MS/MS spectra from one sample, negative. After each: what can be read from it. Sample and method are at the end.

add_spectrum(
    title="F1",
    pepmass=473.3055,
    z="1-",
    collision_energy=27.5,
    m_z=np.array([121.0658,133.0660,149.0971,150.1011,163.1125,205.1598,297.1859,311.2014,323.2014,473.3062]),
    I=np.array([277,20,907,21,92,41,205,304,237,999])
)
The ion is C32H41O3-. Class: Benzene and substituted derivatives.
Peak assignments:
473.3062 C32H41O3- precursor
323.2014 C22H27O2-
311.2014 C21H27O2-
297.1859 C20H25O2-
205.1598 C14H21O-
163.1125 C11H15O-
149.0971 C10H13O-
121.0658 C8H9O-

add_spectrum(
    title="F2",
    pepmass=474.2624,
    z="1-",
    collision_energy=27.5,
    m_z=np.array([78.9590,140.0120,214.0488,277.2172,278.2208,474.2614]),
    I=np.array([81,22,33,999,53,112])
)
lysophosphatidylethanolamine; LPE 18:3; C23H42NO7P; [M-H]-.
Peak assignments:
474.2614 C23H41NO7P- precursor
277.2172 C18H29O2-
78.9590 O3P-

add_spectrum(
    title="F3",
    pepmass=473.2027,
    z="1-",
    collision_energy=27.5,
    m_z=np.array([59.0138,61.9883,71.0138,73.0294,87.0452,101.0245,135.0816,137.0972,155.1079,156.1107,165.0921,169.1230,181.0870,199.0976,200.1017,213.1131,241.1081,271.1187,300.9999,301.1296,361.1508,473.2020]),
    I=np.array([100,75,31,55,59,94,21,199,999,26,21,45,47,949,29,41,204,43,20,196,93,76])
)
Ion formula probably C22H33O11-.
Peak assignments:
473.2020 C22H33O11- precursor
361.1508 C16H25O9-
301.1296 C14H21O7-
271.1187 C13H19O6-
241.1081 C12H17O5-
213.1131 C11H17O4-
199.0976 C10H15O4-
181.0870 C10H13O3-
169.1230 C10H17O2-
155.1079 C9H15O2-
137.0972 C9H13O-
101.0245 C4H5O3-
87.0452 C4H7O2-
73.0294 C3H5O2-
59.0138 C2H3O2-

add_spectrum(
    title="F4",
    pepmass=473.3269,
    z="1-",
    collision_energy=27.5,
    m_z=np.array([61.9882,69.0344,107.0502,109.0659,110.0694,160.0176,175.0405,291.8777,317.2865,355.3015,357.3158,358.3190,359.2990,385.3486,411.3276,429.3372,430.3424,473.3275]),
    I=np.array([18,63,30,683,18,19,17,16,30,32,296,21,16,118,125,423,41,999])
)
Likely formula C29H46O5 ([M-H]-, ion C29H45O5-).
Peak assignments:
473.3275 C29H45O5- precursor
429.3372 C28H45O3- (CO2 lost)
411.3276 C28H43O2- (CH2O3 lost)
385.3486 C27H45O- (C2O4 lost)
357.3158 C25H41O-
355.3015 C25H39O-
109.0659 C7H9O-
107.0502 C7H7O-
69.0344 C4H5O-

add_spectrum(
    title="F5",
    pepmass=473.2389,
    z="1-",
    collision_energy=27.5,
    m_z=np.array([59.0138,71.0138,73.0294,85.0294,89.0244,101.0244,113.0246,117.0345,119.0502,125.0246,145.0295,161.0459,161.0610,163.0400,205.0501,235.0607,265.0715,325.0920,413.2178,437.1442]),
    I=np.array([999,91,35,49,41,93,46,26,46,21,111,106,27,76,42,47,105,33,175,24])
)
The ion is C23H37O10-. Class: Prenol lipids.
Peak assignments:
413.2178 C21H33O8- (C2H4O2 lost)
235.0607 C12H11O5-
205.0501 C11H9O4-
163.0400 C9H7O3-
161.0459 C6H9O5-
145.0295 C9H5O2-
119.0502 C8H7O-
113.0246 C5H5O3-
101.0244 C4H5O3-
89.0244 C3H5O3-
85.0294 C4H5O2-
71.0138 C3H3O2-
59.0138 C2H3O2-

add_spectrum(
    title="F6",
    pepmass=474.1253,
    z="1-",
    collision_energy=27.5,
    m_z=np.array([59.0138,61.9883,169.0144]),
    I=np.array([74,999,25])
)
Formula only (level 4): ion C19H24NO13-; adduct uncertain.
Peak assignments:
59.0138 C2H3O2-

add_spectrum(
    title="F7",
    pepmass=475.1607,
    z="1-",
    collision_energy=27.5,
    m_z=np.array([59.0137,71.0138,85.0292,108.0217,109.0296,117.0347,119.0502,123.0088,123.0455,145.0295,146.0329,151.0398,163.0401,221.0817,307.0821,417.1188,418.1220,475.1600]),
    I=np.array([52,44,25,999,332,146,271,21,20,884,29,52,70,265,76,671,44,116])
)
Likely formula C24H28O10 ([M-H]-, ion C24H27O10-).
Peak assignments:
475.1600 C24H27O10- precursor
417.1188 C21H21O9- (C3H6O lost)
307.0821 C15H15O7-
221.0817 C12H13O4-
163.0401 C9H7O3-
151.0398 C8H7O3-
145.0295 C9H5O2-
119.0502 C8H7O-
117.0347 C8H5O-
109.0296 C6H5O2-
108.0217 C6H4O2-•
71.0138 C3H3O2-
59.0137 C2H3O2-

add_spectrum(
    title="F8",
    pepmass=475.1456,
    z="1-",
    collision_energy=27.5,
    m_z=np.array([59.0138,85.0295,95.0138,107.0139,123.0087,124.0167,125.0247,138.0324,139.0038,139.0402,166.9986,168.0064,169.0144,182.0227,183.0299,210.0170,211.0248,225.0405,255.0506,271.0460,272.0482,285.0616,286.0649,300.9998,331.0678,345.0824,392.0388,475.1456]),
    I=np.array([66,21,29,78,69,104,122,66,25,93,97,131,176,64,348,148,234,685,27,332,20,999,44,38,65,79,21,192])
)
Likely formula C20H28O13 ([M-H]-, ion C20H27O13-).
Peak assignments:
475.1456 C20H27O13- precursor
345.0824 C14H17O10-
331.0678 C13H15O10-
285.0616 C12H13O8-
271.0460 C11H11O8-
225.0405 C10H9O6-
211.0248 C9H7O6-
210.0170 C9H6O6-•
183.0299 C8H7O5-
169.0144 C7H5O5-
168.0064 C7H4O5-•
139.0402 C7H7O3-
125.0247 C6H5O3-
124.0167 C6H4O3-•
59.0138 C2H3O2-
Structure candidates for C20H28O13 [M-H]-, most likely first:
0.13 COc1cc(C(=O)OCC2OC(OC(C)(CCO)CC(=O)O)C(O)C(O)C2O)cc(O)c1O (in silico)
0.87 none of these

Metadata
Study organism: Bergenia purpurascens
MS platform: Q Exactive
Title: Reference metabolome of Bergenia purpurascens, several tissues, redundant spectra removed
